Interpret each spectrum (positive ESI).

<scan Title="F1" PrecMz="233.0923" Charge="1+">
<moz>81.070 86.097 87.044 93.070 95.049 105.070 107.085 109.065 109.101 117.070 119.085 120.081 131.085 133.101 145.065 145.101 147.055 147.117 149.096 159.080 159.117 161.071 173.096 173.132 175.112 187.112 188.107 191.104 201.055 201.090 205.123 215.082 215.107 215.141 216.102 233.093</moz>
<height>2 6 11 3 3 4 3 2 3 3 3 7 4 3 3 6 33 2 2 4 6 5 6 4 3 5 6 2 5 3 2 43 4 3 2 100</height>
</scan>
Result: Ion formula C12H13N2O3+; adduct and structure open. (p = 0.99). Retention 326 s.
Annotated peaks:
- 81.070 C6H9+
- 87.044 C4H7O2+
- 93.070 C7H9+
- 95.049 C6H7O+
- 105.070 C8H9+
- 107.085 C8H11+
- 109.065 C7H9O+
- 117.070 C9H9+
- 119.085 C9H11+
- 120.081 C8H10N+
- 131.085 C10H11+
- 133.101 C10H13+ (C2N2O3 lost)
- 145.065 C10H9O+ (C2H4N2O2 lost)
- 145.101 C11H13+ (CN2O3 lost)
- 147.055 C8H7N2O+ (C4H6O2 lost)
- 149.096 C10H13O+ (C2N2O2 lost)
- 159.080 C11H11O+ (CH2N2O2 lost)
- 161.071 C9H9N2O+ (C3H4O2 lost)
- 215.082 C12H11N2O2+ (H2O lost)
- 233.093 C12H13N2O3+ (precursor)

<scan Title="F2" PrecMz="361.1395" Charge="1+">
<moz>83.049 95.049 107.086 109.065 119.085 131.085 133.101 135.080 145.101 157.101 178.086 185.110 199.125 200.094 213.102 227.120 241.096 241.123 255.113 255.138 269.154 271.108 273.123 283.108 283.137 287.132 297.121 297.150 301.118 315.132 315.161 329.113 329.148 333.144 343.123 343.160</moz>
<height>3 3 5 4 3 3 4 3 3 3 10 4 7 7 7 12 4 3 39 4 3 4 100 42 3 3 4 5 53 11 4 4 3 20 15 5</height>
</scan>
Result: Ion C18H21N2O6+, likely [M+H]+ of C18H20N2O6; structure open. (p = 0.94). Retention 328 s.
Annotated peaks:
- 107.086 C8H11+
- 178.086 C10H12NO2+
- 213.102 C13H13N2O+
- 241.096 C14H13N2O2+
- 255.113 C15H15N2O2+
- 273.123 C15H17N2O3+ (C3H4O3 lost)
- 283.108 C16H15N2O3+ (C2H6O3 lost)
- 301.118 C16H17N2O4+ (C2H4O2 lost)
- 333.144 C17H21N2O5+ (CO lost)
Ranked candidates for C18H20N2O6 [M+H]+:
- CC1=C(CCC(=O)O)C(=Cc2[nH]c(C=O)c(C)c2CCC(=O)O)NC1=O (in silico) (0.09)
- Cc1c(-c2[nH]c(C=O)c(CCC(=O)O)c2C)[nH]c(C=O)c1CCC(=O)O (in silico) (0.03)
- Cc1c(C=O)[nH]c(-c2[nH]c(C=O)c(C)c2CCC(=O)O)c1CCC(=O)O (in silico) (0.03)
- other (0.85)

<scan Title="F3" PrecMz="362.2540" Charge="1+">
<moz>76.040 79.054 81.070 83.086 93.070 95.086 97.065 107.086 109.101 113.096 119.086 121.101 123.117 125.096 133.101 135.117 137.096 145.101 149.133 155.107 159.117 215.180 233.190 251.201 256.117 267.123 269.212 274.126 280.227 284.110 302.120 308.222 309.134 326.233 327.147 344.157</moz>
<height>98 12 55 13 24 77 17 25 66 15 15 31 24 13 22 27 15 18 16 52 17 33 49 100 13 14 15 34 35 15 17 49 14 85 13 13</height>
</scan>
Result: Ion C18H36NO6+, likely [M+H]+ of C18H35NO6; structure open. Class: Carboxylic acids and derivatives. (p = 0.96). Retention 328 s.
Annotated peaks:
- 76.040 C2H6NO2+
- 79.054 C6H7+
- 81.070 C6H9+
- 83.086 C6H11+
- 93.070 C7H9+
- 95.086 C7H11+
- 97.065 C6H9O+
- 107.086 C8H11+
- 109.101 C8H13+
- 113.096 C7H13O+
- 119.086 C9H11+
- 121.101 C9H13+
- 123.117 C9H15+
- 125.096 C8H13O+
- 133.101 C10H13+
- 135.117 C10H15+
- 137.096 C9H13O+
- 145.101 C11H13+
- 149.133 C11H17+
- 155.107 C9H15O2+
- 159.117 C12H15+
- 215.180 C16H23+
- 233.190 C16H25O+
- 251.201 C16H27O2+
- 269.212 C16H29O3+ (C2H7NO3 lost)
- 280.227 C17H30NO2+ (CH6O4 lost)
- 308.222 C18H30NO3+ (3 H2O lost)
- 326.233 C18H32NO4+ (2 H2O lost)
Ranked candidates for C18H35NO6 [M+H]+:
- O=C(O)CNC(=O)CCCCCCCC(O)C(O)CCCCCCO (in silico) (0.16)
- other (0.84)

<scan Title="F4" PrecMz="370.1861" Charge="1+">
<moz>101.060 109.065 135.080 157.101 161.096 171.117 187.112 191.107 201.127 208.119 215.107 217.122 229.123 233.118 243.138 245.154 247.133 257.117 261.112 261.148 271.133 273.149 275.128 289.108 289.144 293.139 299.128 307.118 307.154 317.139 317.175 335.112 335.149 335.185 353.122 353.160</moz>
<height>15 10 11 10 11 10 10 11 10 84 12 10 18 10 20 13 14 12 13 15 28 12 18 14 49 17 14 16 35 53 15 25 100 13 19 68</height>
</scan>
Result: Ion C18H28NO7+, likely [M+NH4]+ of C18H24O7; structure open. (p = 0.98). Retention 329 s.
Annotated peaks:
- 101.060 C5H9O2+
- 109.065 C7H9O+
- 135.080 C9H11O+
- 157.101 C12H13+
- 161.096 C11H13O+
- 171.117 C13H15+
- 187.112 C13H15O+
- 191.107 C12H15O2+
- 201.127 C14H17O+
- 217.122 C14H17O2+
- 229.123 C15H17O2+
- 233.118 C14H17O3+
- 243.138 C16H19O2+
- 245.154 C16H21O2+
- 247.133 C15H19O3+
- 257.117 C16H17O3+
- 261.112 C15H17O4+
- 261.148 C16H21O3+
- 271.133 C17H19O3+ (CH9NO4 lost)
- 273.149 C17H21O3+ (CH7NO4 lost)
- 275.128 C16H19O4+ (C2H9NO3 lost)
- 289.108 C16H17O5+ (C2H11NO2 lost)
- 289.144 C17H21O4+ (CH7NO3 lost)
- 293.139 C16H21O5+ (C2H7NO2 lost)
- 299.128 C18H19O4+ (H9NO3 lost)
- 307.118 C16H19O6+ (C2H9NO lost)
- 307.154 C17H23O5+ (CH5NO2 lost)
- 317.139 C18H21O5+ (2 H2O + NH3 lost)
- 335.149 C18H23O6+ (H2O + NH3 lost)
- 353.160 C18H25O7+ (NH3 lost)

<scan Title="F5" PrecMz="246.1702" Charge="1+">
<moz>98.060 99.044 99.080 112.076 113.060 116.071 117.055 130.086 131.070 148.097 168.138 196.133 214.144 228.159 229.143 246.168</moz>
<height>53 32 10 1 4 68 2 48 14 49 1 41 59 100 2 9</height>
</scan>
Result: Ion formula C12H24NO4+; adduct and structure open. (p = 1.00). Retention 329 s.
Annotated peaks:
- 98.060 C5H8NO+
- 99.044 C5H7O2+
- 99.080 C6H11O+
- 113.060 C6H9O2+
- 116.071 C5H10NO2+
- 130.086 C6H12NO2+
- 131.070 C6H11O3+
- 148.097 C6H14NO3+ (C6H10O lost)
- 196.133 C11H18NO2+ (CH6O2 lost)
- 214.144 C11H20NO3+ (CH4O lost)
- 228.159 C12H22NO3+ (H2O lost)
- 246.168 C12H24NO4+ (precursor)

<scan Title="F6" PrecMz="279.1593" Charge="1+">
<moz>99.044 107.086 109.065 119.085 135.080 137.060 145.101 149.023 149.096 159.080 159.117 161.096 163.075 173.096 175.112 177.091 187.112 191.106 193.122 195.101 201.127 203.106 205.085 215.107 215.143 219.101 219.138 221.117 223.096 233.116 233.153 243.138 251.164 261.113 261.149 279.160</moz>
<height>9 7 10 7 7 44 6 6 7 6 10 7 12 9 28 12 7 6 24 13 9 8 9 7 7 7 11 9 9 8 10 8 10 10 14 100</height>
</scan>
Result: Precursor ion composition C16H23O4+; no structure assigned. Retention 330 s.
Annotated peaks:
- 99.044 C5H7O2+
- 107.086 C8H11+
- 109.065 C7H9O+
- 119.085 C9H11+
- 135.080 C9H11O+
- 137.060 C8H9O2+
- 145.101 C11H13+
- 149.023 C8H5O3+
- 149.096 C10H13O+
- 159.080 C11H11O+
- 159.117 C12H15+
- 161.096 C11H13O+
- 163.075 C10H11O2+
- 173.096 C12H13O+
- 175.112 C12H15O+
- 177.091 C11H13O2+
- 187.112 C13H15O+ (C3H8O3 lost)
- 191.106 C12H15O2+ (C4H8O2 lost)
- 193.122 C12H17O2+ (C4H6O2 lost)
- 195.101 C11H15O3+ (C5H8O lost)
- 201.127 C14H17O+ (C2H6O3 lost)
- 203.106 C13H15O2+ (C3H8O2 lost)
- 205.085 C12H13O3+ (C4H10O lost)
- 215.107 C14H15O2+ (C2H8O2 lost)
- 215.143 C15H19O+ (CH2O2 + H2O lost)
- 219.101 C13H15O3+ (C3H8O lost)
- 219.138 C14H19O2+ (C2H4O2 lost)
- 221.117 C13H17O3+ (C3H6O lost)
- 223.096 C12H15O4+ (C4H8 lost)
- 233.153 C15H21O2+ (CH2O2 lost)
- 243.138 C16H19O2+ (2 H2O lost)
- 251.164 C15H23O3+ (CO lost)
- 261.149 C16H21O3+ (H2O lost)
- 279.160 C16H23O4+ (precursor)

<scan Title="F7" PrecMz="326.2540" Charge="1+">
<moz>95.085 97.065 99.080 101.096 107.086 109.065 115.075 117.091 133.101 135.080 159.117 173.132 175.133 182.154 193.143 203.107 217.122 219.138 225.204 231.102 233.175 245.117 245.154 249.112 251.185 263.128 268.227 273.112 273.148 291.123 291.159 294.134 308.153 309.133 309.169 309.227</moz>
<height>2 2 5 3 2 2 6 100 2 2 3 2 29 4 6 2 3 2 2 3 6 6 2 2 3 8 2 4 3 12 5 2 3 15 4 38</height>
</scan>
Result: Ion C15H36NO6+, likely [M+NH4]+ of C15H32O6; structure open. Class: Organooxygen compounds. (p = 1.00). Retention 331 s.
Annotated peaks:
- 99.080 C6H11O+
- 115.075 C6H11O2+
- 117.091 C6H13O2+
- 175.133 C9H19O3+
- 193.143 C9H21O4+
- 233.175 C12H25O4+ (C3H11NO2 lost)
- 309.227 C15H33O6+ (NH3 lost)

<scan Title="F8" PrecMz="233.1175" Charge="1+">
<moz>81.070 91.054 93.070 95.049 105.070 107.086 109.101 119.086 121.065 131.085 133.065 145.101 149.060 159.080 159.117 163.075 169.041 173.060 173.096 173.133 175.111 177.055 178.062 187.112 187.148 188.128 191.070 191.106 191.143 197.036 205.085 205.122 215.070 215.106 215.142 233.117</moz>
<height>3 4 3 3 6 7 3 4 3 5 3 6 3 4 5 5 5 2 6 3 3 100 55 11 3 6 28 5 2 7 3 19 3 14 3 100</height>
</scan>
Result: Ion formula C14H17O3+; adduct and structure open. (p = 1.00). Retention 332 s.
Annotated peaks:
- 105.070 C8H9+
- 107.086 C8H11+
- 131.085 C10H11+
- 145.101 C11H13+ (C3H4O3 lost)
- 159.080 C11H11O+ (C3H6O2 lost)
- 159.117 C12H15+ (C2H2O3 lost)
- 163.075 C10H11O2+ (C4H6O lost)
- 173.096 C12H13O+ (C2H4O2 lost)
- 177.055 C10H9O3+ (C4H8 lost)
- 178.062 C10H10O3+•
- 187.112 C13H15O+ (CH2O2 lost)
- 191.070 C11H11O3+ (C3H6 lost)
- 191.106 C12H15O2+ (C2H2O lost)
- 205.122 C13H17O2+ (CO lost)
- 215.106 C14H15O2+ (H2O lost)
- 233.117 C14H17O3+ (precursor)

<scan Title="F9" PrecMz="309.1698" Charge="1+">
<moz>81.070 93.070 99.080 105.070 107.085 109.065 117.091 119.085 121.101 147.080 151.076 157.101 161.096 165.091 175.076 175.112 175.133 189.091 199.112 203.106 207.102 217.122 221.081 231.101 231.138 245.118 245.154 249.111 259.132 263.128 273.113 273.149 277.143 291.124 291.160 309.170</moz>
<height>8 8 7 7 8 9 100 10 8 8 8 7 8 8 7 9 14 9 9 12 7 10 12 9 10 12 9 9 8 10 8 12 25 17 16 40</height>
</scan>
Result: Ion formula C17H25O5+; adduct and structure open. (p = 0.99). Retention 332 s.
Annotated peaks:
- 81.070 C6H9+
- 93.070 C7H9+
- 99.080 C6H11O+
- 105.070 C8H9+
- 107.085 C8H11+
- 109.065 C7H9O+
- 117.091 C6H13O2+
- 119.085 C9H11+
- 121.101 C9H13+
- 147.080 C10H11O+
- 151.076 C9H11O2+
- 157.101 C12H13+
- 161.096 C11H13O+
- 165.091 C10H13O2+
- 175.076 C11H11O2+
- 175.112 C12H15O+
- 175.133 C9H19O3+
- 189.091 C12H13O2+
- 199.112 C14H15O+
- 203.106 C13H15O2+
- 207.102 C12H15O3+
- 217.122 C14H17O2+ (C3H8O3 lost)
- 221.081 C12H13O4+ (C5H12O lost)
- 231.101 C14H15O3+ (C3H10O2 lost)
- 231.138 C15H19O2+ (C2H6O3 lost)
- 245.118 C15H17O3+ (C2H8O2 lost)
- 245.154 C16H21O2+ (CH2O2 + H2O lost)
- 249.111 C14H17O4+ (C3H8O lost)
- 259.132 C16H19O3+ (CH6O2 lost)
- 263.128 C15H19O4+ (C2H6O lost)
- 273.149 C17H21O3+ (2 H2O lost)
- 277.143 C16H21O4+ (CH4O lost)
- 291.160 C17H23O4+ (H2O lost)
- 309.170 C17H25O5+ (precursor)

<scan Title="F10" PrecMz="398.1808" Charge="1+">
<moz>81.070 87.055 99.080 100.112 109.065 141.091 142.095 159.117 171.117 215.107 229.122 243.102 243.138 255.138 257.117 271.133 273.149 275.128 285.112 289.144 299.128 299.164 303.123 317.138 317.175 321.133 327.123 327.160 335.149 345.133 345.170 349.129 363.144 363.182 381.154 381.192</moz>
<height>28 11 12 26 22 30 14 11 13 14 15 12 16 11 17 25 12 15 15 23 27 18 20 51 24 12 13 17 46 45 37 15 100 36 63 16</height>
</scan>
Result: Ion formula C19H28NO8+; adduct and structure open. (p = 1.00). Retention 336 s.
Annotated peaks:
- 81.070 C6H9+
- 99.080 C6H11O+
- 109.065 C7H9O+
- 141.091 C8H13O2+
- 159.117 C12H15+
- 171.117 C13H15+
- 215.107 C14H15O2+
- 229.122 C15H17O2+
- 243.138 C16H19O2+
- 255.138 C17H19O2+
- 257.117 C16H17O3+
- 271.133 C17H19O3+
- 273.149 C17H21O3+
- 275.128 C16H19O4+
- 285.112 C17H17O4+
- 289.144 C17H21O4+
- 299.128 C18H19O4+ (CH9NO4 lost)
- 303.123 C17H19O5+ (C2H9NO3 lost)
- 317.138 C18H21O5+ (CH7NO3 lost)
- 321.133 C17H21O6+ (C2H7NO2 lost)
- 327.123 C19H19O5+ (H9NO3 lost)
- 335.149 C18H23O6+ (CH5NO2 lost)
- 345.133 C19H21O6+ (2 H2O + NH3 lost)
- 349.129 C18H21O7+ (CH7NO lost)
- 363.144 C19H23O7+ (H2O + NH3 lost)
- 381.154 C19H25O8+ (NH3 lost)

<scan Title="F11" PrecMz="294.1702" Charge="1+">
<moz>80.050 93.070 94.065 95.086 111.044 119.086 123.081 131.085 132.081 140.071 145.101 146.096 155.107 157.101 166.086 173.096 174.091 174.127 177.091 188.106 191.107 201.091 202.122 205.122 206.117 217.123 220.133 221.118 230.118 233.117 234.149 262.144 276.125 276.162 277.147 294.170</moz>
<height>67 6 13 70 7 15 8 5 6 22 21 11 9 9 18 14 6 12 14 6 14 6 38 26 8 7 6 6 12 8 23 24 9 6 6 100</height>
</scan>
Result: Ion formula C16H24NO4+; adduct and structure open. (p = 0.99). Retention 337 s.
Annotated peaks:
- 80.050 C5H6N+
- 93.070 C7H9+
- 94.065 C6H8N+
- 95.086 C7H11+
- 111.044 C6H7O2+
- 119.086 C9H11+
- 123.081 C8H11O+
- 131.085 C10H11+
- 132.081 C9H10N+
- 140.071 C7H10NO2+
- 145.101 C11H13+
- 146.096 C10H12N+
- 155.107 C9H15O2+
- 157.101 C12H13+
- 166.086 C9H12NO2+
- 173.096 C12H13O+
- 174.091 C11H12NO+
- 174.127 C12H16N+
- 177.091 C11H13O2+
- 191.107 C12H15O2+
- 201.091 C13H13O2+ (C3H11NO2 lost)
- 202.122 C13H16NO+ (C3H8O3 lost)
- 205.122 C13H17O2+ (C3H7NO2 lost)
- 206.117 C12H16NO2+ (C4H8O2 lost)
- 217.123 C14H17O2+ (C2H7NO2 lost)
- 220.133 C13H18NO2+ (C3H6O2 lost)
- 221.118 C13H17O3+ (C3H7NO lost)
- 230.118 C14H16NO2+ (C2H8O2 lost)
- 233.117 C14H17O3+ (C2H7NO lost)
- 234.149 C14H20NO2+ (C2H4O2 lost)
- 262.144 C15H20NO3+ (CH4O lost)
- 294.170 C16H24NO4+ (precursor)

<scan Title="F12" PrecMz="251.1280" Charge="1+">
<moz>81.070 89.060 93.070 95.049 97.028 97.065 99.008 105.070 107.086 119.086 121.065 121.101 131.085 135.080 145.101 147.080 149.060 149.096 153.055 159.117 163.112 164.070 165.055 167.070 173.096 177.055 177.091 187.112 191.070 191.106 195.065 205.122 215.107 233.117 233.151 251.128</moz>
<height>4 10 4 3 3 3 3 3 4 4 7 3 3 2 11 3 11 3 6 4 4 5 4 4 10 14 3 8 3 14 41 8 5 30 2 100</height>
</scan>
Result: Ion C14H19O4+, likely [M+H]+ of C14H18O4; structure open. (p = 0.93). Retention 338 s.
Annotated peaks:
- 81.070 C6H9+
- 93.070 C7H9+
- 95.049 C6H7O+
- 97.028 C5H5O2+
- 97.065 C6H9O+
- 99.008 C4H3O3+
- 105.070 C8H9+
- 107.086 C8H11+
- 119.086 C9H11+
- 121.065 C8H9O+
- 121.101 C9H13+
- 131.085 C10H11+
- 135.080 C9H11O+
- 145.101 C11H13+
- 147.080 C10H11O+
- 149.060 C9H9O2+
- 149.096 C10H13O+
- 153.055 C8H9O3+ (C6H10O lost)
- 159.117 C12H15+ (C2H4O4 lost)
- 163.112 C11H15O+ (C3H4O3 lost)
- 165.055 C9H9O3+ (C5H10O lost)
- 167.070 C9H11O3+ (C5H8O lost)
- 173.096 C12H13O+ (C2H6O3 lost)
- 177.055 C10H9O3+ (C4H10O lost)
- 177.091 C11H13O2+ (C3H6O2 lost)
- 187.112 C13H15O+ (CH2O2 + H2O lost)
- 191.070 C11H11O3+ (C3H8O lost)
- 191.106 C12H15O2+ (C2H4O2 lost)
- 195.065 C10H11O4+ (C4H8 lost)
- 205.122 C13H17O2+ (CH2O2 lost)
- 215.107 C14H15O2+ (2 H2O lost)
- 233.117 C14H17O3+ (H2O lost)
- 251.128 C14H19O4+ (precursor)

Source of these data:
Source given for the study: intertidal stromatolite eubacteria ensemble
Acquired on: Q Exactive
Material: pool water (dissolved organic matter)
Setting: marine water
Site: S9
Method: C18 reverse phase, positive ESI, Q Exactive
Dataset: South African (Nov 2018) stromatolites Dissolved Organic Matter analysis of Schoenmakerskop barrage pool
